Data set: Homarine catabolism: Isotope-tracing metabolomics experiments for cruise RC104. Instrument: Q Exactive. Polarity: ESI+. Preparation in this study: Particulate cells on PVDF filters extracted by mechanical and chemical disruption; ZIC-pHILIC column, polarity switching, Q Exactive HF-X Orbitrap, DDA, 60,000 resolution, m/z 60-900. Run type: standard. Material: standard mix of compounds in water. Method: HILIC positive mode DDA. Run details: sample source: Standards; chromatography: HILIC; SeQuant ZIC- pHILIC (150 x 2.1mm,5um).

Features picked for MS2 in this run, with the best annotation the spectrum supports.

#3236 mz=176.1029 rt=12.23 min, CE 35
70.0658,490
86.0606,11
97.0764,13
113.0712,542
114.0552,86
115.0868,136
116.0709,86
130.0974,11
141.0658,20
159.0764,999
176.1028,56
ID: [M+H]+ of Citrulline (C6H13N3O3); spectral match. NC(=O)NCCCC(N)C(=O)O Regioisomers cannot be ruled out by MS2. Belongs to Organic acids and derivatives > Carboxylic acids and derivatives.
Peak formulas, by exact mass: 70.0658: C4H8N+; 86.0606: C4H8NO+; 97.0764: C5H9N2+; 113.0712: C5H9N2O+; 114.0552: C5H8NO2+; 115.0868: C5H11N2O+; 116.0709: C5H10NO2+ from *CCCC(N)C(=O)O; 130.0974: C5H12N3O+; 141.0658: C6H9N2O2+; 159.0764: C6H11N2O3+; 176.1028: precursor

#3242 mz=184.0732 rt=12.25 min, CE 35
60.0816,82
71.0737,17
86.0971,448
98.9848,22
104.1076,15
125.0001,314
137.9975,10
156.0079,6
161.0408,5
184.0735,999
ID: Composition C5H15NO4P+; not identified further. (p = 1.00).
Peak formulas, by exact mass: 60.0816: C3H10N+; 86.0971: C5H12N+; 98.9848: H4O4P+; 125.0001: C2H6O4P+; 184.0735: precursor

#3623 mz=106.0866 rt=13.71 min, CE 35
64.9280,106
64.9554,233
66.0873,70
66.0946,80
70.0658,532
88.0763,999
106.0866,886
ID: C4H11NO2, seen as [M+H]+; assigned to Diethanolamine, OCCNCCO. Likely class: Organonitrogen compounds. (p = 0.96).
Chance of each structure for C4H11NO2 [M+H]+: Diethanolamine, OCCNCCO: 0.96; not listed: 0.04
Peak formulas, by exact mass: 70.0658: C4H8N+; 88.0763: C4H10NO+; 106.0866: precursor

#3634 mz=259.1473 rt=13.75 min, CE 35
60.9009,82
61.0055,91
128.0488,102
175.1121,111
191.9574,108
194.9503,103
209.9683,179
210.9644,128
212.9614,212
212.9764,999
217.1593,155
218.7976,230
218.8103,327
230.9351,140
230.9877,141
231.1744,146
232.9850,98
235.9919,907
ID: No confident match or formula.

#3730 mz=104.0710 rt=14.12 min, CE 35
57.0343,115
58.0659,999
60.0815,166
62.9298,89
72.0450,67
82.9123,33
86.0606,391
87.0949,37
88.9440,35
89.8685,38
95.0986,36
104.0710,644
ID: Ion C4H10NO2+, likely [M+H]+ of C4H9NO2; structure open. Likely class: Carboxylic acids and derivatives. (p = 0.98).
Chance of each structure for C4H9NO2 [M+H]+: 3-aminoisobutanoic acid, CC(CN)C(=O)O: 0.46; not listed: 0.54
Peak formulas, by exact mass: 57.0343: C3H5O+; 58.0659: C3H8N+; 60.0815: C3H10N+; 72.0450: C3H6NO+; 86.0606: C4H8NO+; 104.0710: precursor

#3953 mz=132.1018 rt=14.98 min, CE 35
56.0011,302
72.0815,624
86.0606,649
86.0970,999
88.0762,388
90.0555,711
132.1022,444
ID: Ion C6H14NO2+, likely [M+H]+ of C6H13NO2; structure open. (p = 0.95).
Chance of each structure for C6H13NO2 [M+H]+: 2-(propylamino)propanoic acid, CCCNC(C)C(=O)O: 0.23; not listed: 0.77
Peak formulas, by exact mass: 72.0815: C4H10N+; 86.0606: C4H8NO+; 86.0970: C5H12N+; 88.0762: C4H10NO+; 90.0555: C3H8NO2+; 132.1022: precursor

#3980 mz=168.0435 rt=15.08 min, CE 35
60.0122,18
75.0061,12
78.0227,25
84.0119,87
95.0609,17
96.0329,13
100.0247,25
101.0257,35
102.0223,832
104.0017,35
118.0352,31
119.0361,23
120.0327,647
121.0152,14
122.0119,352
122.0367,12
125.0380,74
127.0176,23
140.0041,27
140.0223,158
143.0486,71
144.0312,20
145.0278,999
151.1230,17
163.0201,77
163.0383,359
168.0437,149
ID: No confident match or formula.

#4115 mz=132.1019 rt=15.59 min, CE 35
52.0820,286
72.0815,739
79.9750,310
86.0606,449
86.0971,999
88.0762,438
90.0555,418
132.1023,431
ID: Ion C6H14NO2+, likely [M+H]+ of C6H13NO2; structure open. (p = 0.91).
Chance of each structure for C6H13NO2 [M+H]+: 2-(propylamino)propanoic acid, CCCNC(C)C(=O)O: 0.25; 3-Aminocaproic acid, CCCC(N)CC(=O)O: 0.04; not listed: 0.71
Peak formulas, by exact mass: 72.0815: C4H10N+; 86.0606: C4H8NO+; 86.0971: C5H12N+; 88.0762: C4H10NO+; 90.0555: C3H8NO2+; 132.1023: precursor

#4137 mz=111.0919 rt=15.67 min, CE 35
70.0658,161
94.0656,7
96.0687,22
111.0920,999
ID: Composition C6H11N2+; not identified further. (p = 0.99).
Peak formulas, by exact mass: 70.0658: C4H8N+; 94.0656: C6H8N+; 111.0920: precursor

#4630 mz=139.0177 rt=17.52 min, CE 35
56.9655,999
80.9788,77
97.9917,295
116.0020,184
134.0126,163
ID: Unknown.

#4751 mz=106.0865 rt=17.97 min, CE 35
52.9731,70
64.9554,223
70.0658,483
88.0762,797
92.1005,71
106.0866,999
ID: C4H11NO2, seen as [M+H]+; assigned to Diethanolamine, OCCNCCO. Likely class: Organonitrogen compounds. (p = 0.96).
Chance of each structure for C4H11NO2 [M+H]+: Diethanolamine, OCCNCCO: 0.96; not listed: 0.04
Peak formulas, by exact mass: 70.0658: C4H8N+; 88.0762: C4H10NO+; 106.0866: precursor

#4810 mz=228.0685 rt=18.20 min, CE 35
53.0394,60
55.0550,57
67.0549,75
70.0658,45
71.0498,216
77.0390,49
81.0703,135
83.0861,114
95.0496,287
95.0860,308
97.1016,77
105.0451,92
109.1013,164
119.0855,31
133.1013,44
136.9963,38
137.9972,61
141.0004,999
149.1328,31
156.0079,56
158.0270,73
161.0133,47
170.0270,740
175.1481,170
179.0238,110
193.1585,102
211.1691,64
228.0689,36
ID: Ion C10H14NO3S+, likely [M+H]+ of C10H13NO3S; structure open. Likely class: Benzene and substituted derivatives. (p = 0.92).
Chance of each structure for C10H13NO3S [M+H]+: N-(3-oxobutyl)benzenesulfonamide, CC(=O)CCNS(=O)(=O)c1ccccc1: 0.16; not listed: 0.84
Peak formulas, by exact mass: 53.0394: C4H5+; 55.0550: C4H7+; 67.0549: C5H7+; 70.0658: C4H8N+; 71.0498: C4H7O+; 77.0390: C6H5+; 81.0703: C6H9+; 83.0861: C6H11+; 95.0496: C6H7O+; 95.0860: C7H11+; 97.1016: C7H13+; 109.1013: C8H13+; 133.1013: C10H13+; 141.0004: C6H5O2S+; 158.0270: C6H8NO2S+; 170.0270: C7H8NO2S+; 228.0689: precursor

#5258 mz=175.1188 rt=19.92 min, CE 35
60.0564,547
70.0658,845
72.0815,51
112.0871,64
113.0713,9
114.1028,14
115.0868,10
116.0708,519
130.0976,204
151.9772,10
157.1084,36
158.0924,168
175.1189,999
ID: [M+H]+ of Arginine (C6H14N4O2); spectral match. N=C(N)NCCCC(N)C(=O)O. (Carboxylic acids and derivatives).
Peak formulas, by exact mass: 70.0658: C4H8N+; 72.0815: C4H10N+; 112.0871: C5H10N3+; 113.0713: C5H9N2O+; 114.1028: C5H12N3+; 115.0868: C5H11N2O+; 116.0708: C5H10NO2+ from *CCCC(N)C(=O)O; 130.0976: C5H12N3O+; 157.1084: C6H13N4O+; 158.0924: C6H12N3O2+; 175.1189: precursor

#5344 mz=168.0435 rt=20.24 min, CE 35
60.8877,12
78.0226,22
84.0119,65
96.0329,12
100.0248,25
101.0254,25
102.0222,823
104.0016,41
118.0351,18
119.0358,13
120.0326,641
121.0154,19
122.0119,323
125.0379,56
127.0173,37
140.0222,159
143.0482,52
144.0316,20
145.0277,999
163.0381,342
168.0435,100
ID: No confident match or formula.

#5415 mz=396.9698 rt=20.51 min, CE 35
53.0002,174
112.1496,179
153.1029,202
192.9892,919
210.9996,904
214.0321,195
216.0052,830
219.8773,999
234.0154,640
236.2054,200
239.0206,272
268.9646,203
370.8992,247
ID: Unassigned.

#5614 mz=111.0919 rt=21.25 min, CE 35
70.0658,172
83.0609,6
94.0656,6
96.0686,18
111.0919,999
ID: Composition C6H11N2+; not identified further. (p = 0.99).
Peak formulas, by exact mass: 70.0658: C4H8N+; 111.0919: precursor

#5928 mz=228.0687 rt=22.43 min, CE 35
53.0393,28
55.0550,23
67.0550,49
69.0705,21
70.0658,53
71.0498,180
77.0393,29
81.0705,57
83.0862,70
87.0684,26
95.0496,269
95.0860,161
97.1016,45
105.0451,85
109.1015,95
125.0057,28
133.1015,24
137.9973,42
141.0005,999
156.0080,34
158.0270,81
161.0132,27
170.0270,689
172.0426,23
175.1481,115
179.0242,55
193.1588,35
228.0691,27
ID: Ion C10H14NO3S+, likely [M+H]+ of C10H13NO3S; structure open. Likely class: Benzene and substituted derivatives. (p = 0.94).
Chance of each structure for C10H13NO3S [M+H]+: N-(3-oxobutyl)benzenesulfonamide, CC(=O)CCNS(=O)(=O)c1ccccc1: 0.16; not listed: 0.84
Peak formulas, by exact mass: 67.0550: C5H7+; 70.0658: C4H8N+; 71.0498: C4H7O+; 81.0705: C6H9+; 83.0862: C6H11+; 95.0496: C6H7O+; 95.0860: C7H11+; 97.1016: C7H13+; 109.1015: C8H13+; 141.0005: C6H5O2S+; 158.0270: C6H8NO2S+; 170.0270: C7H8NO2S+; 228.0691: precursor
